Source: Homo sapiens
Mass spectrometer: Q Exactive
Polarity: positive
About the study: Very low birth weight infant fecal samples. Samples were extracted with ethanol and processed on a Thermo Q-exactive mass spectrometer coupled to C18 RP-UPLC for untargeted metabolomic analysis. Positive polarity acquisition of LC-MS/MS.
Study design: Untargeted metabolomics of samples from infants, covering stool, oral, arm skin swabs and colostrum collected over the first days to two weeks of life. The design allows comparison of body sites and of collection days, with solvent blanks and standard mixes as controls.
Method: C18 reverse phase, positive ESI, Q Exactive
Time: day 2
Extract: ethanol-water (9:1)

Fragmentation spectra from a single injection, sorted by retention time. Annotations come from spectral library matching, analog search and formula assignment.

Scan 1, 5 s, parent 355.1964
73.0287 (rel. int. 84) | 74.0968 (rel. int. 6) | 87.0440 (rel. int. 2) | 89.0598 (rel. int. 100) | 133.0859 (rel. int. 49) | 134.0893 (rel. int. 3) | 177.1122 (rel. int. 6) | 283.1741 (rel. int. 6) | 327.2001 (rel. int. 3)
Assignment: Main product ions: 89.0598 C4H9O2+, 73.0287 C3H5O2+. Likely formula C15H30O9 ([M+H]+, ion C15H31O9+). Class: Carboxylic acids and derivatives. Estimated probability 0.98.
Candidates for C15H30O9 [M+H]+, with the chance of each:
O=COCCOCCOCCOCCOCCOCCOCCO (in silico): 0.22
other: 0.78

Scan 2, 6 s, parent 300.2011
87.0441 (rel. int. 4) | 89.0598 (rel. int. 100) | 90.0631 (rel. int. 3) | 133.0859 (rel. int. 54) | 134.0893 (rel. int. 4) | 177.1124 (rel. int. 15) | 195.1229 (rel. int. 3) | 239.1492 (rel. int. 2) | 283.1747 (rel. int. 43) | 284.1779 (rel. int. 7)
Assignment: Main product ions: 283.1747 C12H27O7+, 133.0859 C6H13O3+, 89.0598 C4H9O2+, 87.0441 C4H7O2+. [M+NH4]+ of C12H26O7: Hexaethylene glycol, OCCOCCOCCOCCOCCOCCO. Class: Organooxygen compounds. Estimated probability 0.94.
Candidates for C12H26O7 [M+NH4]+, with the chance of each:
Hexaethylene glycol, OCCOCCOCCOCCOCCOCCO: 0.94
other: 0.06

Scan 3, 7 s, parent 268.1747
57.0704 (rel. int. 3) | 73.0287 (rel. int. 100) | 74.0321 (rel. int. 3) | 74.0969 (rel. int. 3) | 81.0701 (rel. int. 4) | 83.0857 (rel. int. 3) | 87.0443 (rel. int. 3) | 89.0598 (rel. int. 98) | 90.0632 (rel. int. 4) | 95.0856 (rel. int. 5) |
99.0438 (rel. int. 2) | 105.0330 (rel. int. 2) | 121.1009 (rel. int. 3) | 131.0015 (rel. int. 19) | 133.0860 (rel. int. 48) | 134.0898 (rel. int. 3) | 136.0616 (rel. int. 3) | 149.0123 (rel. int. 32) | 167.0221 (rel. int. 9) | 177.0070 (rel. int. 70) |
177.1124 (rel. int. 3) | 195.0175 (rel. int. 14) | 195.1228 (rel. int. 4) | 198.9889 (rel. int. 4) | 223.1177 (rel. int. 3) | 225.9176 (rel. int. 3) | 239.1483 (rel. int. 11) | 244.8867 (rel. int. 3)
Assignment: Fragments: 239.1483 C10H23O6+, 133.0860 C6H13O3+, 89.0598 C4H9O2+, 73.0287 C3H5O2+. Ion formula C11H26NO6+; adduct and structure open. Estimated probability 0.96.
Candidates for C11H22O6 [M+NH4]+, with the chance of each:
3-[2-[2-[2-(2-hydroxyethoxy)ethoxy]ethoxy]ethoxy]propanal, O=CCCOCCOCCOCCOCCO: 0.25
CCOCCOCCOCCOCCOC=O (in silico): 0.06
2-[2-[2-[2-(oxiran-2-ylmethoxy)ethoxy]ethoxy]ethoxy]ethanol, OCCOCCOCCOCCOCC1CO1: 0.03
other: 0.66

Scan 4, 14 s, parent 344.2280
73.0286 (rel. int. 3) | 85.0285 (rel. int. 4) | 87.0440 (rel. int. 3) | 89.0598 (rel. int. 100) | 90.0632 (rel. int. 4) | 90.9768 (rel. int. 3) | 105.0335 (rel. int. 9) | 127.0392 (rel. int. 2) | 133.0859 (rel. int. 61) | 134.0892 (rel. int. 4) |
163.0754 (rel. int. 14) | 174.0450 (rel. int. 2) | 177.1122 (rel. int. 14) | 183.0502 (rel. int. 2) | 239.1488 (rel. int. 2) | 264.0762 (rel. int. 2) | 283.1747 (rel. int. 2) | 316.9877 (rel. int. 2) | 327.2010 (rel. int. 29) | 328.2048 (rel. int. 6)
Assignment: Main product ions: 133.0859 C6H13O3+, 89.0598 C4H9O2+. [M+NH4]+ of C14H30O8: heptaethylene glycol, OCCOCCOCCOCCOCCOCCOCCO. Class: Organooxygen compounds. Estimated probability 0.94.
Candidates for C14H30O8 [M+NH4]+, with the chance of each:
heptaethylene glycol, OCCOCCOCCOCCOCCOCCOCCO: 0.94
other: 0.06

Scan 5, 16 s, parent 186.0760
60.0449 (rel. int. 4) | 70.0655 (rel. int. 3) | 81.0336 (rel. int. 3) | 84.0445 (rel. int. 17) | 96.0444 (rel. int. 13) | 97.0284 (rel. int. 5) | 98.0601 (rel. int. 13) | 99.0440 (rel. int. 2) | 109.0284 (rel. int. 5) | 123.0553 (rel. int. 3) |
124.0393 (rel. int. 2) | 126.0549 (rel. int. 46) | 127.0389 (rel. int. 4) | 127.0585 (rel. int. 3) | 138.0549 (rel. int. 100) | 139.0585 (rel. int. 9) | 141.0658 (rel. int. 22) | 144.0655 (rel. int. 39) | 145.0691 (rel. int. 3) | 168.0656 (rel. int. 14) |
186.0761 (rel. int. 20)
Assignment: Assigned ions: 144.0655 C6H10NO3+, 138.0549 C7H8NO2+, 126.0549 C6H8NO2+. Ion formula C8H12NO4+; adduct and structure open. Class: Organooxygen compounds. Possibly formed in the source. Estimated probability 1.00.

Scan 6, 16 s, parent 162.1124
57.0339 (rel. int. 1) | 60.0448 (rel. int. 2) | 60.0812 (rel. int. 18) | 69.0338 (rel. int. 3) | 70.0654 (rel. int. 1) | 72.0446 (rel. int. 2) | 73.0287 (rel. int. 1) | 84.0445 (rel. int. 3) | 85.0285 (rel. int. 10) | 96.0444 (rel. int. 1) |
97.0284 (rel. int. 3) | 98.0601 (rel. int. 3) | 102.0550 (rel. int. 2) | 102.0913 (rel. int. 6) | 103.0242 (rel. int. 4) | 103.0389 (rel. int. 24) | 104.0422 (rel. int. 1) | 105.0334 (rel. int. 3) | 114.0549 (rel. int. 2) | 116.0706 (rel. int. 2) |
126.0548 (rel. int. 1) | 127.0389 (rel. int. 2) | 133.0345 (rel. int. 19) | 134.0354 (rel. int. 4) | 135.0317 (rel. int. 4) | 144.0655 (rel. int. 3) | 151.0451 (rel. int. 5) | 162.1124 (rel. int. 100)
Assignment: Fragments: 103.0389 C4H7O3+, 102.0913 C5H12NO+, 85.0285 C4H5O2+, 84.0445 C4H6NO+, 69.0338 C4H5O+, 60.0812 C3H10N+. Ion formula C7H16NO3+; adduct and structure open. Class: Organonitrogen compounds. Estimated probability 1.00.

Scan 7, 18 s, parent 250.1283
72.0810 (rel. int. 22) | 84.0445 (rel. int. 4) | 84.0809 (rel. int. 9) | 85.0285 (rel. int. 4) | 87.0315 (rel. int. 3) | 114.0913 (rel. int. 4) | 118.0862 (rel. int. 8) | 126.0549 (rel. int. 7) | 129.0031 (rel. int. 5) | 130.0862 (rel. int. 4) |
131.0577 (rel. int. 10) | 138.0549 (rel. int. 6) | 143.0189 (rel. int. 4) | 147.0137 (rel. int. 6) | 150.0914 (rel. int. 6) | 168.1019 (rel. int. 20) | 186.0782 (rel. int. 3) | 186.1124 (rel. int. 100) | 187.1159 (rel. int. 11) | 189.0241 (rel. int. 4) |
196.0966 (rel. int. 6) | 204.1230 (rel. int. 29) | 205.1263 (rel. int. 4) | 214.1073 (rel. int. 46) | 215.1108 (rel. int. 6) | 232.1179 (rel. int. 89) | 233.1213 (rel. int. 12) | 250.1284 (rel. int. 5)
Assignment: Peaks explained: 232.1179 C10H18NO5+, 214.1073 C10H16NO4+, 204.1230 C9H18NO4+, 186.1124 C9H16NO3+. Likely formula C10H19NO6 ([M+H]+, ion C10H20NO6+). Class: Carboxylic acids and derivatives. Estimated probability 0.98.
Candidates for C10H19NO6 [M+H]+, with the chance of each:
CC(C)C(NCC1(O)OCC(O)C1O)C(=O)O (in silico): 0.14
CC(C)C(NCC(=O)C(O)C(O)CO)C(=O)O: 0.13
O=C(O)CCCCNCC1(O)OCC(O)C1O: 0.04
other: 0.69

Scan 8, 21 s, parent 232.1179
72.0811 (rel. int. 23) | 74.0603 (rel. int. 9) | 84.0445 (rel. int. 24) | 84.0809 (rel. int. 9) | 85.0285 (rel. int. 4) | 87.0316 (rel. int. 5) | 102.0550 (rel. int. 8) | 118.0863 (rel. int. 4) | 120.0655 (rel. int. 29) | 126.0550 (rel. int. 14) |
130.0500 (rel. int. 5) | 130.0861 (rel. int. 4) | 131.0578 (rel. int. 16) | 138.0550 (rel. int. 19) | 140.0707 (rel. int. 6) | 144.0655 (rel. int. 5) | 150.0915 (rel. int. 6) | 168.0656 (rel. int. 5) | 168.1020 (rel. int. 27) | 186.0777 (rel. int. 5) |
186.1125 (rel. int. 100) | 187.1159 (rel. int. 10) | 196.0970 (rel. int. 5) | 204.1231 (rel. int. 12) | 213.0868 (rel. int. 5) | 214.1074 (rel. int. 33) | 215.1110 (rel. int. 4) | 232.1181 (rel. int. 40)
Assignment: Fragment formulas: 214.1074 C10H16NO4+, 186.1125 C9H16NO3+. Ion formula C10H18NO5+; adduct and structure open. Class: Carboxylic acids and derivatives. Estimated probability 0.99. May be an in-source fragment of 7.

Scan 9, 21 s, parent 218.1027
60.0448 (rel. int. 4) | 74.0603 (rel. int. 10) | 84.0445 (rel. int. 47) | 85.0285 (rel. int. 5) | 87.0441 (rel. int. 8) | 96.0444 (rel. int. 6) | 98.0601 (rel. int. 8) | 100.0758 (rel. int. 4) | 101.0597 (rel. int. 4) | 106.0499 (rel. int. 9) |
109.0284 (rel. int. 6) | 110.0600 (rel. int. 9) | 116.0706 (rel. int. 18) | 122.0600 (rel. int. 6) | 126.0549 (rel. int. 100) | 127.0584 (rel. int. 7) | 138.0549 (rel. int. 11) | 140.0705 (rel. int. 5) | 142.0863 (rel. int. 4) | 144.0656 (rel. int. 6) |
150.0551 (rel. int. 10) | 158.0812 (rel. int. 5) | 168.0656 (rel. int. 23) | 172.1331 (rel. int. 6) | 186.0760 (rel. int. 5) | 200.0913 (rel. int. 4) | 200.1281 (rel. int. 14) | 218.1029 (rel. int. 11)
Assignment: Peaks explained: 168.0656 C8H10NO3+, 126.0549 C6H8NO2+, 116.0706 C5H10NO2+, 84.0445 C4H6NO+. Ion formula C9H16NO5+; adduct and structure open. Estimated probability 0.99.
Candidates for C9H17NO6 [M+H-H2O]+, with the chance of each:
Methyl 2-acetamido-2-deoxy-glucopyranoside, COC1OC(CO)C(O)C(O)C1NC(C)=O: 0.11
COCC1OC(O)C(NC(C)=O)C(O)C1O: 0.09
COC1C(O)C(CO)OC(O)C1NC(C)=O: 0.06
COC1C(CO)OC(O)C(NC(C)=O)C1O: 0.03
other: 0.71

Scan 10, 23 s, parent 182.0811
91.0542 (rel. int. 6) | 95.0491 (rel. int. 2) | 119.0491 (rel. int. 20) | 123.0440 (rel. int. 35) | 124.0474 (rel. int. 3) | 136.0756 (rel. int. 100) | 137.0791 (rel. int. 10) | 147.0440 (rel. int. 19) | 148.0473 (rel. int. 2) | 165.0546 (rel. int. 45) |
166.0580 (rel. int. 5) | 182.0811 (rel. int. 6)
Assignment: Main product ions: 165.0546 C9H9O3+, 136.0756 C8H10NO+, 123.0440 C7H7O2+. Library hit: Tyrosine; C9H11NO3; [M+H]+; NC(Cc1ccc(O)cc1)C(=O)O. (Carboxylic acids and derivatives)

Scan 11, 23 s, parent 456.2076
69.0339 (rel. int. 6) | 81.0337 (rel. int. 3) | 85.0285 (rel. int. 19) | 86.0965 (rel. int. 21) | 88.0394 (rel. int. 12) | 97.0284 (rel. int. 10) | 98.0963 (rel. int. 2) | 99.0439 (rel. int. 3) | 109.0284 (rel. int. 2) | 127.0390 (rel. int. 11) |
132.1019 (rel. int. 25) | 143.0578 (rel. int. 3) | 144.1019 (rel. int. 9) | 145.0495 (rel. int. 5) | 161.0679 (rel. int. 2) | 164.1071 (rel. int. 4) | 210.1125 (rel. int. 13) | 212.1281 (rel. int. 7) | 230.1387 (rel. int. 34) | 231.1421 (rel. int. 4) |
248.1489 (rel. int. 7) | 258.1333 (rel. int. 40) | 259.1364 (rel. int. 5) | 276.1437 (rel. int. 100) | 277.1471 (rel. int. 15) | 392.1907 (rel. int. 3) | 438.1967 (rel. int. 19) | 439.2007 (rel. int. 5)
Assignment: Fragment formulas: 276.1437 C12H22NO6+, 258.1333 C12H20NO5+. Likely formula C18H33NO12 ([M+H]+, ion C18H34NO12+). Estimated probability 0.98.
Candidates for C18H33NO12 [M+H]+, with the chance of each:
CC(C)CC(NCC1(O)OCC(O)C(OC2OC(CO)C(O)C(O)C2O)C1O)C(=O)O: 0.23
CC(C)CC(NCC1(O)OC(CO)C(OC2OC(CO)C(O)C(O)C2O)C1O)C(=O)O: 0.13
other: 0.64

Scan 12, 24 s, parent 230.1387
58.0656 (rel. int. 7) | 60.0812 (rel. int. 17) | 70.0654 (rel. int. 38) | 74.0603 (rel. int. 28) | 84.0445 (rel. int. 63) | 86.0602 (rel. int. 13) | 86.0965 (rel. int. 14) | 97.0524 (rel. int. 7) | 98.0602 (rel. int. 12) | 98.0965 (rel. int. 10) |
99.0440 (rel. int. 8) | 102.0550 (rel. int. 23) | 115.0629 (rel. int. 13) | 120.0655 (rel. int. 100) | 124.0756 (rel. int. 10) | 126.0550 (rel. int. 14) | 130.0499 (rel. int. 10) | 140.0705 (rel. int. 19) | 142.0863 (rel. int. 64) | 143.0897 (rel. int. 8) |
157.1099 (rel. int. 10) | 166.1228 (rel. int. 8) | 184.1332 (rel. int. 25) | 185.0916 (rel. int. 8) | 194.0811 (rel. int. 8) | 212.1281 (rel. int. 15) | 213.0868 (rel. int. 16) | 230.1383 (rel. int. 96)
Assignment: Peaks explained: 142.0863 C7H12NO2+, 120.0655 C4H10NO3+. Ion formula C11H20NO4+; adduct and structure open. Class: Carboxylic acids and derivatives. Estimated probability 0.99.
